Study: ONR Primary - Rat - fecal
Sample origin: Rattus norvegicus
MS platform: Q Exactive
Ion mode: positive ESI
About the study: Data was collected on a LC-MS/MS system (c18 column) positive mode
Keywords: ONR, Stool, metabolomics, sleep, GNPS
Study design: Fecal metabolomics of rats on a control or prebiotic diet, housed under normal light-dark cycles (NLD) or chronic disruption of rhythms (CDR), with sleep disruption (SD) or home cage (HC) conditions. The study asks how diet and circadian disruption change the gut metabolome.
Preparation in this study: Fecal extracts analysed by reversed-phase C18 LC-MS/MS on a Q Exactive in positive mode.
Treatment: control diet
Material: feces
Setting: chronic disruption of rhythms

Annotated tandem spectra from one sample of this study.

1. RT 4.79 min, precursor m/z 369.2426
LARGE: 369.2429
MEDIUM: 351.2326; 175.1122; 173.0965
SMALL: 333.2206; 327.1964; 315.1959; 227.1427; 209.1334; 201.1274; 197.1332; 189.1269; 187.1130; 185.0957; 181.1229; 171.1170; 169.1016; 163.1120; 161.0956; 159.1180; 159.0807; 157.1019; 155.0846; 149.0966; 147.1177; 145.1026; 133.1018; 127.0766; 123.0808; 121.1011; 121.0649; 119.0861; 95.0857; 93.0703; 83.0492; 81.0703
The ion is C24H33O3+. Likely class: Steroids and steroid derivatives.

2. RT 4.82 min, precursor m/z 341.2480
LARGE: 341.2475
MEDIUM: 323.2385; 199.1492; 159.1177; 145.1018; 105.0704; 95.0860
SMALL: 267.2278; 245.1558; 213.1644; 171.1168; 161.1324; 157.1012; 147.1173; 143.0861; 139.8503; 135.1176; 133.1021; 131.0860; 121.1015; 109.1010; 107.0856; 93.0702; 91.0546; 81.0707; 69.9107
The ion is C23H33O2+. Likely class: Steroids and steroid derivatives.

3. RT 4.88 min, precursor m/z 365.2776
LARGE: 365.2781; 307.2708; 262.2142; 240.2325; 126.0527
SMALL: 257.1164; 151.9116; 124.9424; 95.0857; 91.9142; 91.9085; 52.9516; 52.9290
Lauramidopropyl betaine, CCCCCCCCCCCC(=O)NCCC[N+](C)(C)CC(=O)[O-] or a close isomer (C19H38N2O3, [M+Na]+). This ion alone may not settle the call.

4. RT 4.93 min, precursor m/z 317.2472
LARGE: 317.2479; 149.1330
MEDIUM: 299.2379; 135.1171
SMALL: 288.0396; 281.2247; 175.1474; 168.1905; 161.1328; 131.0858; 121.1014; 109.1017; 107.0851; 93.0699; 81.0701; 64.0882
C21H33O2+; most likely C21H32O2 as [M+H]+. No structure assigned.
Possible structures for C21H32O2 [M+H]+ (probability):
- 5beta-pregnan-3,20-dione, CC(=O)C1CCC2C3CCC4CC(=O)CCC4(C)C3CCC12C, p=38%
- C=CC12CCC(O)CC1=CCC1C2CCC2(C)C1CCC2(C)O, p=8%
- pregn-20-yne-3,17-diol, (3alpha,5beta,17alpha)-, C#CC1(O)CCC2C3CCC4CC(O)CCC4(C)C3CCC21C, p=4%
- something else, p=50%

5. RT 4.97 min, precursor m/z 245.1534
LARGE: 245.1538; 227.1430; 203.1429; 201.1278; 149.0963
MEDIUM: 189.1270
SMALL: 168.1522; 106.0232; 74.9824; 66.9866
The ion is C16H21O2+. Likely class: Benzopyrans.

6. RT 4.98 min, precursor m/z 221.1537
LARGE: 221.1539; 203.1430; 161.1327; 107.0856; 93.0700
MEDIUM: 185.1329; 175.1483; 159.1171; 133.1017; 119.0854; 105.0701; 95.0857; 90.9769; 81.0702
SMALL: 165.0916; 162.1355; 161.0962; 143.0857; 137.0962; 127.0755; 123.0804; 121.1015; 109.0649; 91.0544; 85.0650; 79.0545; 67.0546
The ion is C14H21O2+.

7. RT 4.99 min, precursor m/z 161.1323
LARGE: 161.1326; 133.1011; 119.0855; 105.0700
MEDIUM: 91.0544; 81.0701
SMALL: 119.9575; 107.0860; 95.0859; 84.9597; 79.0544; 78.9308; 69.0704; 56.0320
The ion is C12H17+.

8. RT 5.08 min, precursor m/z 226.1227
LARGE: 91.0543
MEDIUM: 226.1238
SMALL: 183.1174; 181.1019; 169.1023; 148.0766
The ion is C15H16NO+.

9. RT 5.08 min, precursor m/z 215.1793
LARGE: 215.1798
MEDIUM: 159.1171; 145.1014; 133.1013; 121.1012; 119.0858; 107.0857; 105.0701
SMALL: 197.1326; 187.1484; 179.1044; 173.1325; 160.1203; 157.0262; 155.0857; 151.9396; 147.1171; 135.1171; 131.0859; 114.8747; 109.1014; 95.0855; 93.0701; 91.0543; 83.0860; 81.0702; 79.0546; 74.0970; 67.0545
The ion is C16H23+. May be an in-source fragment.

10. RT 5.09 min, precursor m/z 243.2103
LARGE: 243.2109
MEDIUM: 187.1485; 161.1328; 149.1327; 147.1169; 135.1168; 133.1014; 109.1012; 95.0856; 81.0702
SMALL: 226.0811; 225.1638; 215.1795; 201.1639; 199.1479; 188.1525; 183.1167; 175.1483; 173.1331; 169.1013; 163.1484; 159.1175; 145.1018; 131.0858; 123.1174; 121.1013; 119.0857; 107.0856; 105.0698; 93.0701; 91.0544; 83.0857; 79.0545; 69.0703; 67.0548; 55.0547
The ion is C18H27+.

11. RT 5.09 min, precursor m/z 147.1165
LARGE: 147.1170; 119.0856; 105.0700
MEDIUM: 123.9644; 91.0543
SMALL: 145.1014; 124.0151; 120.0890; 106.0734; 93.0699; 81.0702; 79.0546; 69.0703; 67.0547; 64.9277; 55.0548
The ion is C11H15+.

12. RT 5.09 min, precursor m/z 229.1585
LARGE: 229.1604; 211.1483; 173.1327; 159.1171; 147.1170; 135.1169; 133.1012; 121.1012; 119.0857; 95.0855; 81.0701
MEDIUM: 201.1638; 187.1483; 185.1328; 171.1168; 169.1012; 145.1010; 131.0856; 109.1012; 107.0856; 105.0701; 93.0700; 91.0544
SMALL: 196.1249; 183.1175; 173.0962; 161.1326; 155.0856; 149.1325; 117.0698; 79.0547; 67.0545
The ion is C16H21O+.
